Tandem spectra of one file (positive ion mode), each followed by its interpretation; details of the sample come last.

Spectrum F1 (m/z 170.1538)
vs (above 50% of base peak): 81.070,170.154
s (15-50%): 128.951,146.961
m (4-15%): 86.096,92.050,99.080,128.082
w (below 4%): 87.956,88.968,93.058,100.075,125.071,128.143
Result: Composition C10H20NO+; not identified further. Estimated probability 0.99. RT = 226 s.
Peak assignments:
81.070 = C6H9+
86.096 = C5H12N+
99.080 = C6H11O+
100.075 = C5H10NO+
170.154 = C10H20NO+ (precursor)

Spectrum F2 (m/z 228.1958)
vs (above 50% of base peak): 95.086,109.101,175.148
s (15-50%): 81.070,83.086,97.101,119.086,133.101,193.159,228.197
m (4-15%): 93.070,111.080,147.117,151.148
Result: Composition C13H26NO2+; not identified further. Likely class: Fatty Acyls. Estimated probability 1.00. RT = 227 s.
Peak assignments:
81.070 = C6H9+
83.086 = C6H11+
93.070 = C7H9+
95.086 = C7H11+
97.101 = C7H13+
109.101 = C8H13+
111.080 = C7H11O+
119.086 = C9H11+
133.101 = C10H13+
147.117 = C11H15+
151.148 = C11H19+
175.148 = C13H19+
193.159 = C13H21O+
228.197 = C13H26NO2+ (precursor)

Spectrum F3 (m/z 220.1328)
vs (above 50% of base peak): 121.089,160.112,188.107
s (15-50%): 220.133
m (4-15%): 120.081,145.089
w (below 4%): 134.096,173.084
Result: Ion C13H18NO2+, likely [M+H]+ of C13H17NO2; structure open. Estimated probability 0.97. RT = 236 s.
Peak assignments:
120.081 = C8H10N+
121.089 = C8H11N+•
160.112 = C11H14N+
188.107 = C12H14NO+
220.133 = C13H18NO2+ (precursor)

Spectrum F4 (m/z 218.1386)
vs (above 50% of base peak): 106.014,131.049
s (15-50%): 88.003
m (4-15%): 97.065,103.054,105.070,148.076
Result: Composition C10H20NO4+; not identified further. Estimated probability 0.99. RT = 239 s.
Peak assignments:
88.003 = C2H2NO3+
97.065 = C6H9O+
103.054 = C8H7+
105.070 = C8H9+
106.014 = C2H4NO4+
148.076 = C9H10NO+

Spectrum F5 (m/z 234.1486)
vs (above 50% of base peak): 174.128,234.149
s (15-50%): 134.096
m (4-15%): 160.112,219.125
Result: Composition C14H20NO2+; not identified further. Estimated probability 1.00. RT = 244 s.
Peak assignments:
134.096 = C9H12N+
160.112 = C11H14N+
174.128 = C12H16N+
219.125 = C13H17NO2+•
234.149 = C14H20NO2+ (precursor)

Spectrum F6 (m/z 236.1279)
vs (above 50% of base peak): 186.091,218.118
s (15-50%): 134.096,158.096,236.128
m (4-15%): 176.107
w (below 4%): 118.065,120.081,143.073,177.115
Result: Ion C13H18NO3+, likely [M+H]+ of C13H17NO3; structure open. Estimated probability 0.97. RT = 247 s.
Peak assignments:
134.096 = C9H12N+
158.096 = C11H12N+
176.107 = C11H14NO+
186.091 = C12H12NO+
218.118 = C13H16NO2+
236.128 = C13H18NO3+ (precursor)

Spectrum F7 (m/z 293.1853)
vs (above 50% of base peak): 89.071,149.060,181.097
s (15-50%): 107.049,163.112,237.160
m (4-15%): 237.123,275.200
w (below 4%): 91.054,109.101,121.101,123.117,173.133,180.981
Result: Ion C16H25N2O3+, likely [M+H]+ of C16H24N2O3; structure open. Likely class: Benzene and substituted derivatives. Estimated probability 0.94. RT = 254 s.
Peak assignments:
89.071 = C3H9N2O+
107.049 = C7H7O+
149.060 = C9H9O2+
163.112 = C11H15O+
181.097 = C9H13N2O2+
237.123 = C12H17N2O3+
237.160 = C13H21N2O2+
Structure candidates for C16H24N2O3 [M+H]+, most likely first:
CCC(=O)NNC(=O)CCc1ccc(O)c(C(C)(C)C)c1 (in silico) (19%)
something else (81%)

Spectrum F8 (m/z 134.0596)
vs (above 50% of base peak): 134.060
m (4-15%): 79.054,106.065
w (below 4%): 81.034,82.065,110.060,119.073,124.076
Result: Composition C8H8NO+; not identified further. Estimated probability 0.99. RT = 257 s.
Peak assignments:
79.054 = C6H7+
81.034 = C5H5O+
106.065 = C7H8N+
134.060 = C8H8NO+ (precursor)

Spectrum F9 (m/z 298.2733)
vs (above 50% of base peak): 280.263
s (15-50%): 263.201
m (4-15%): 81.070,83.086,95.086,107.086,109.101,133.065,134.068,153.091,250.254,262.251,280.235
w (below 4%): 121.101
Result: Ion C18H36NO2+, likely [M+H]+ of C18H35NO2; structure open. Estimated probability 0.86. RT = 264 s.
Peak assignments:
81.070 = C6H9+
83.086 = C6H11+
95.086 = C7H11+
107.086 = C8H11+
109.101 = C8H13+
153.091 = C9H13O2+
250.254 = C17H32N+
280.263 = C18H34NO+

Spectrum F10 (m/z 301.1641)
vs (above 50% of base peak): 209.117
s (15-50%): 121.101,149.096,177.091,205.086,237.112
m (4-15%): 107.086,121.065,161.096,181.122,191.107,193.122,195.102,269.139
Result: Ion C15H25O6+, likely [M+H]+ of C15H24O6; structure open. Estimated probability 0.94. RT = 265 s.
Peak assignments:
107.086 = C8H11+
121.065 = C8H9O+
121.101 = C9H13+
149.096 = C10H13O+
161.096 = C11H13O+
181.122 = C11H17O2+
191.107 = C12H15O2+
193.122 = C12H17O2+
195.102 = C11H15O3+
205.086 = C12H13O3+
209.117 = C12H17O3+
237.112 = C13H17O4+
269.139 = C14H21O5+

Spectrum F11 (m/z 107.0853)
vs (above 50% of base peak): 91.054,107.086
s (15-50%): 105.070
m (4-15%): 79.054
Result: Composition C8H11+; not identified further. Estimated probability 1.00. RT = 268 s.
Peak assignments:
79.054 = C6H7+
91.054 = C7H7+
107.086 = C8H11+ (precursor)

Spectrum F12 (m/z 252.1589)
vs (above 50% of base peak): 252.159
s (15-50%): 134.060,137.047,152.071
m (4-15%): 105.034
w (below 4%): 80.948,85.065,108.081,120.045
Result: Ion C14H22NO3+, likely [M+H]+ of C14H21NO3; structure open. Likely class: Benzene and substituted derivatives. Estimated probability 0.99. RT = 271 s.
Peak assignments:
85.065 = C5H9O+
105.034 = C7H5O+
120.045 = C7H6NO+
134.060 = C8H8NO+
137.047 = C7H7NO2+•
152.071 = C8H10NO2+
252.159 = C14H22NO3+ (precursor)
Structure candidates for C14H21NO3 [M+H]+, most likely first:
2-butoxyethyl 4-(methylamino)benzoate, CCCCOCCOC(=O)c1ccc(NC)cc1 (45%)
2-(2-methylpropoxy)ethyl 4-(methylamino)benzoate, CNc1ccc(C(=O)OCCOCC(C)C)cc1 (7%)
2-[(2-methylpropan-2-yl)oxy]ethyl 4-(methylamino)benzoate, CNc1ccc(C(=O)OCCOC(C)(C)C)cc1 (4%)
something else (44%)

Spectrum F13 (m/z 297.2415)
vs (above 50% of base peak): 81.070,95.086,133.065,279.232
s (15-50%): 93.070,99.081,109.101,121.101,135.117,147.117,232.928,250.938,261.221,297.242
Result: Composition C18H33O3+; not identified further. Estimated probability 1.00. RT = 272 s.
Peak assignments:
81.070 = C6H9+
93.070 = C7H9+
95.086 = C7H11+
99.081 = C6H11O+
109.101 = C8H13+
121.101 = C9H13+
133.065 = C9H9O+
135.117 = C10H15+
147.117 = C11H15+
261.221 = C18H29O+
279.232 = C18H31O2+
297.242 = C18H33O3+ (precursor)

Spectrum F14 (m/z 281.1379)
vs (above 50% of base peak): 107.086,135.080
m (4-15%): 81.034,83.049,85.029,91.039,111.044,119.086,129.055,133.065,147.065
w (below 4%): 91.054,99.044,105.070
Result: Composition C15H21O5+; not identified further. Estimated probability 0.99. RT = 273 s.
Peak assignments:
81.034 = C5H5O+
83.049 = C5H7O+
85.029 = C4H5O2+
91.039 = C3H7O3+
107.086 = C8H11+
111.044 = C6H7O2+
119.086 = C9H11+
129.055 = C6H9O3+
133.065 = C9H9O+
135.080 = C9H11O+
147.065 = C6H11O4+

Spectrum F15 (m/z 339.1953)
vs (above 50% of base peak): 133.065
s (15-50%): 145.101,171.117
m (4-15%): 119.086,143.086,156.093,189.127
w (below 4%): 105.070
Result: Composition C22H27O3+; not identified further. Likely class: Benzene and substituted derivatives. Estimated probability 1.00. RT = 277 s.
Peak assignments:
119.086 = C9H11+
133.065 = C9H9O+
143.086 = C11H11+
145.101 = C11H13+
156.093 = C12H12+•
171.117 = C13H15+
189.127 = C13H17O+

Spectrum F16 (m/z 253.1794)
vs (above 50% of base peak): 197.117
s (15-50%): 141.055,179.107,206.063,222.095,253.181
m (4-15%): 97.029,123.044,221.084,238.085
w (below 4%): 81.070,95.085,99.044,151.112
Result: Ion C15H25O3+, likely [M+H]+ of C15H24O3; structure open. Estimated probability 0.92. RT = 281 s.
Peak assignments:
97.029 = C5H5O2+
123.044 = C7H7O2+
141.055 = C7H9O3+
179.107 = C11H15O2+
197.117 = C11H17O3+
253.181 = C15H25O3+ (precursor)

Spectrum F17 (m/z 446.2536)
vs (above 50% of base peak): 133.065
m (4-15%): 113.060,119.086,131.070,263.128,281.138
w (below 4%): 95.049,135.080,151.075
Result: Ion C25H36NO6+, likely [M+NH4]+ of C25H32O6; structure open. Estimated probability 0.92. RT = 286 s.
Peak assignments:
113.060 = C6H9O2+
119.086 = C9H11+
131.070 = C6H11O3+
133.065 = C9H9O+
263.128 = C15H19O4+
281.138 = C15H21O5+
Structure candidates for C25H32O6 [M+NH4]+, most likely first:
Cc1ccc(C2OC3COC(c4ccc(C(C)C)cc4)OC3C(C(O)CO)O2)cc1C (18%)
Cc1ccc(C2OCC3OC(c4ccc(C(C)C)cc4)OC(C(O)CO)C3O2)cc1C (10%)
Cc1ccc(C2OC(C(O)CO)C3OC(c4ccc(C)c(C)c4)OC(C)C3O2)cc1C (5%)
something else (67%)

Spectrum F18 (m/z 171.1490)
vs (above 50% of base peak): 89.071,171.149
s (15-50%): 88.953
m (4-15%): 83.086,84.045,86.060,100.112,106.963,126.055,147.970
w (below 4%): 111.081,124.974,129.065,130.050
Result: Ion C9H19N2O+, likely [M+H]+ of C9H18N2O; structure open. Estimated probability 0.92. RT = 291 s.
Peak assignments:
83.086 = C6H11+
84.045 = C4H6NO+
86.060 = C4H8NO+
89.071 = C3H9N2O+
100.112 = C6H14N+
111.081 = C7H11O+
171.149 = C9H19N2O+ (precursor)
Structure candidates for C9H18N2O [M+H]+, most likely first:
2-amino-N-cyclohexylpropanamide, CC(N)C(=O)NC1CCCCC1 (14%)
1-Cyclohexyl-3-ethylurea, CCNC(=O)NC1CCCCC1 (6%)
something else (80%)

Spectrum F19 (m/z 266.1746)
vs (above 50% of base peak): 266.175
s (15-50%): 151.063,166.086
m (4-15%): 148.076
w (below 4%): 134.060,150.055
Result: Ion C15H24NO3+, likely [M+H]+ of C15H23NO3; structure open. Likely class: Benzene and substituted derivatives. Estimated probability 1.00. RT = 298 s.
Peak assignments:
148.076 = C9H10NO+
151.063 = C8H9NO2+•
166.086 = C9H12NO2+
266.175 = C15H24NO3+ (precursor)
Structure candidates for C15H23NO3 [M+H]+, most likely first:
2-butoxyethyl 4-(dimethylamino)benzoate, CCCCOCCOC(=O)c1ccc(N(C)C)cc1 (46%)
6-hydroxyhexyl 4-(dimethylamino)benzoate, CN(C)c1ccc(C(=O)OCCCCCCO)cc1 (23%)
something else (31%)

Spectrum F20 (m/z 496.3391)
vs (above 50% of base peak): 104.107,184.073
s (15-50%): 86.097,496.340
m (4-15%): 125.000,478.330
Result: lysophosphatidylcholine; LPC 16:0; C24H50NO7P; [M+H]+. The spectrum gives chain length, not branching or attachment site. RT = 302 s.
Peak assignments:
86.097 = C5H12N+
104.107 = C5H14NO+
125.000 = C2H6O4P+
184.073 = C5H15NO4P+
478.330 = C24H49NO6P+
496.340 = C24H51NO7P+ (precursor)

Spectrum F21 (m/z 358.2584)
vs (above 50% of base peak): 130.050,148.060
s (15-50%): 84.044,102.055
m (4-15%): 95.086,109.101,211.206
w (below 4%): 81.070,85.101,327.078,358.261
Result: C19H35NO5, [M+H]+, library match (level 2). SMILES CCCCCCCCCCCCCC(=O)NC(CCC(=O)O)C(=O)O Branching and double-bond position are not determined by this spectrum. RT = 303 s.
Peak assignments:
81.070 = C6H9+
84.044 = C4H6NO+
85.101 = C6H13+
95.086 = C7H11+
102.055 = C4H8NO2+
109.101 = C8H13+
130.050 = C5H8NO3+
148.060 = C5H10NO4+
211.206 = C14H27O+
358.261 = C19H36NO5+ (precursor)

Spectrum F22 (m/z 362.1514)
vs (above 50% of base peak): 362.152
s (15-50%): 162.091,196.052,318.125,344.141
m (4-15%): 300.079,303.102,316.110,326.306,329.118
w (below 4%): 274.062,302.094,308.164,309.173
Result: Ion C20H25ClNO3+, likely [M+H]+ of C20H24ClNO3; structure open. Estimated probability 0.92. RT = 304 s.
Peak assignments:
162.091 = C10H12NO+
196.052 = C10H11ClNO+
274.062 = C15H13ClNO2+
300.079 = C17H15ClNO2+
302.094 = C17H17ClNO2+
303.102 = C17H18ClNO2+•
308.164 = C20H22NO2+
316.110 = C18H19ClNO2+
318.125 = C18H21ClNO2+
329.118 = C19H20ClNO2+•
344.141 = C20H23ClNO2+
362.152 = C20H25ClNO3+ (precursor)

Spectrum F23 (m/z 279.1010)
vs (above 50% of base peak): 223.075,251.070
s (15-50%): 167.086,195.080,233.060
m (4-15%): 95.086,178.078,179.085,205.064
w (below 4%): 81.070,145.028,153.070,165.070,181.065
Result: Ion C18H15O3+, likely [M+H]+ of C18H14O3; structure open. Estimated probability 0.95. RT = 306 s.
Peak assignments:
167.086 = C13H11+
179.085 = C14H11+
195.080 = C14H11O+
223.075 = C15H11O2+
233.060 = C16H9O2+
251.070 = C16H11O3+
Structure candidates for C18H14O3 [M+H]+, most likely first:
2-ethoxy-3-phenylnaphthalene-1,4-dione, CCOC1=C(c2ccccc2)C(=O)c2ccccc2C1=O (34%)
2-ethoxy-6-phenylnaphthalene-1,4-dione, CCOC1=CC(=O)c2cc(-c3ccccc3)ccc2C1=O (12%)
2-(4-ethoxyphenyl)naphthalene-1,4-dione, CCOc1ccc(C2=CC(=O)c3ccccc3C2=O)cc1 (5%)
2-ethoxy-5-phenylnaphthalene-1,4-dione, CCOC1=CC(=O)c2c(cccc2-c2ccccc2)C1=O (3%)
something else (46%)

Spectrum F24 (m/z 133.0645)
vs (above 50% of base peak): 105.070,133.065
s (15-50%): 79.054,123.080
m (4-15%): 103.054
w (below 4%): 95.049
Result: Composition C9H9O+; not identified further. Estimated probability 1.00. RT = 306 s.
Peak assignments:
79.054 = C6H7+
103.054 = C8H7+
105.070 = C8H9+
133.065 = C9H9O+ (precursor)

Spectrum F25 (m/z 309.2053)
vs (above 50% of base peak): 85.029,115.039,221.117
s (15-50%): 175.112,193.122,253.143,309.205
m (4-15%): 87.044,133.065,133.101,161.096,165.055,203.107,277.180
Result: Composition C18H29O4+; not identified further. Estimated probability 0.97. RT = 309 s.
Peak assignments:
85.029 = C4H5O2+
87.044 = C4H7O2+
115.039 = C5H7O3+
133.065 = C9H9O+
133.101 = C10H13+
161.096 = C11H13O+
165.055 = C9H9O3+
175.112 = C12H15O+
193.122 = C12H17O2+
221.117 = C13H17O3+
253.143 = C14H21O4+
277.180 = C17H25O3+
309.205 = C18H29O4+ (precursor)

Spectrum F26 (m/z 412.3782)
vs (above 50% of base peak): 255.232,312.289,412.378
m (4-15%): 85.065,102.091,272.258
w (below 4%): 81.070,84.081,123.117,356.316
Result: Ion C25H50NO3+, likely [M+H]+ of C25H49NO3; structure open. Likely class: Fatty Acyls. Estimated probability 0.90. RT = 309 s.
Peak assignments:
85.065 = C5H9O+
102.091 = C5H12NO+
123.117 = C9H15+
255.232 = C16H31O2+
272.258 = C16H34NO2+
312.289 = C19H38NO2+
412.378 = C25H50NO3+ (precursor)
Structure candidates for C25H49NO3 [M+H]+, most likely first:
CCCCCCCCCCCCCC(=O)OCCN1C(C)(C)CC(O)CC1(C)C (in silico) (18%)
something else (82%)

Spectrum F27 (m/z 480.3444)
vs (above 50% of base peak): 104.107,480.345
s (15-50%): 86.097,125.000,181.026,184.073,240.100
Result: Composition C24H51NO6P+; not identified further. Likely class: Glycerophospholipids. Estimated probability 1.00. RT = 310 s.
Peak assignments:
86.097 = C5H12N+
104.107 = C5H14NO+
125.000 = C2H6O4P+
181.026 = C5H10O5P+
184.073 = C5H15NO4P+
240.100 = C8H19NO5P+
480.345 = C24H51NO6P+ (precursor)

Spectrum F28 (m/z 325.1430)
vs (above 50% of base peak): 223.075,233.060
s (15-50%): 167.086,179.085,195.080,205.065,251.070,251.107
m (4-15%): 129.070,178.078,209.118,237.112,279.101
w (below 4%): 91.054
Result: Composition C20H21O4+; not identified further. Estimated probability 0.99. RT = 311 s.
Peak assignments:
129.070 = C10H9+
167.086 = C13H11+
179.085 = C14H11+
195.080 = C14H11O+
205.065 = C15H9O+
209.118 = C12H17O3+
223.075 = C15H11O2+
237.112 = C13H17O4+
251.070 = C16H11O3+
251.107 = C17H15O2+
279.101 = C18H15O3+

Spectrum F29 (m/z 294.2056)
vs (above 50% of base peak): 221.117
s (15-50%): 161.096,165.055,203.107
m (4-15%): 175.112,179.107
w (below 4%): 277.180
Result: Composition C17H28NO3+; not identified further. Likely class: Benzene and substituted derivatives. Estimated probability 1.00. RT = 312 s.
Peak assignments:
161.096 = C11H13O+
165.055 = C9H9O3+
175.112 = C12H15O+
179.107 = C11H15O2+
221.117 = C13H17O3+

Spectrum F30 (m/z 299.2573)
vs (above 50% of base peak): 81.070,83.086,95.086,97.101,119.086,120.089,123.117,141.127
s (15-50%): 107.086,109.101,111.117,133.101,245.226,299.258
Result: Composition C18H35O3+; not identified further. Estimated probability 0.99. RT = 316 s.
Peak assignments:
81.070 = C6H9+
83.086 = C6H11+
95.086 = C7H11+
97.101 = C7H13+
107.086 = C8H11+
109.101 = C8H13+
111.117 = C8H15+
119.086 = C9H11+
123.117 = C9H15+
133.101 = C10H13+
141.127 = C9H17O+
245.226 = C18H29+
299.258 = C18H35O3+ (precursor)

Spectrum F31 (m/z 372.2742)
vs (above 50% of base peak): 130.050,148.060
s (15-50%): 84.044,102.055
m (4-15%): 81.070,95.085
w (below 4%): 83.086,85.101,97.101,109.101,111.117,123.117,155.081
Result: Ion C20H38NO5+, likely [M+H]+ of C20H37NO5; structure open. Likely class: Carboxylic acids and derivatives. Estimated probability 1.00. RT = 316 s.
Peak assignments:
81.070 = C6H9+
84.044 = C4H6NO+
95.085 = C7H11+
102.055 = C4H8NO2+
130.050 = C5H8NO3+
148.060 = C5H10NO4+
Structure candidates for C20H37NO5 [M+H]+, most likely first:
2-(pentadecanoylamino)pentanedioic acid, CCCCCCCCCCCCCCC(=O)NC(CCC(=O)O)C(=O)O (in silico) (10%)
something else (90%)

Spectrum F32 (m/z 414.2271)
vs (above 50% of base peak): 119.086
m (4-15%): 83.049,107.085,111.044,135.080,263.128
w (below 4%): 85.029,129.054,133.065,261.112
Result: Composition C24H32NO5+; not identified further. Estimated probability 0.96. RT = 317 s.
Peak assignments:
83.049 = C5H7O+
107.085 = C8H11+
111.044 = C6H7O2+
119.086 = C9H11+
135.080 = C9H11O+
263.128 = C15H19O4+

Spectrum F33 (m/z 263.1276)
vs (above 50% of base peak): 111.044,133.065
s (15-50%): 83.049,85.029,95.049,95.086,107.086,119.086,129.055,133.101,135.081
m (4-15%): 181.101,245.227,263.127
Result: Composition C15H19O4+; not identified further. Estimated probability 0.99. RT = 318 s.
Peak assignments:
83.049 = C5H7O+
85.029 = C4H5O2+
95.049 = C6H7O+
95.086 = C7H11+
107.086 = C8H11+
111.044 = C6H7O2+
119.086 = C9H11+
129.055 = C6H9O3+
133.065 = C9H9O+
133.101 = C10H13+
135.081 = C9H11O+
181.101 = C14H13+
263.127 = C15H19O4+ (precursor)

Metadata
Sample origin: Homo sapiens
Mass spectrometer: Q Exactive
Method: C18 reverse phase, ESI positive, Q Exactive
Clinical group: no disease reported
Material: tooth powder
Extract: methanol-water (1:1)
Study: phase2 1000 teeth
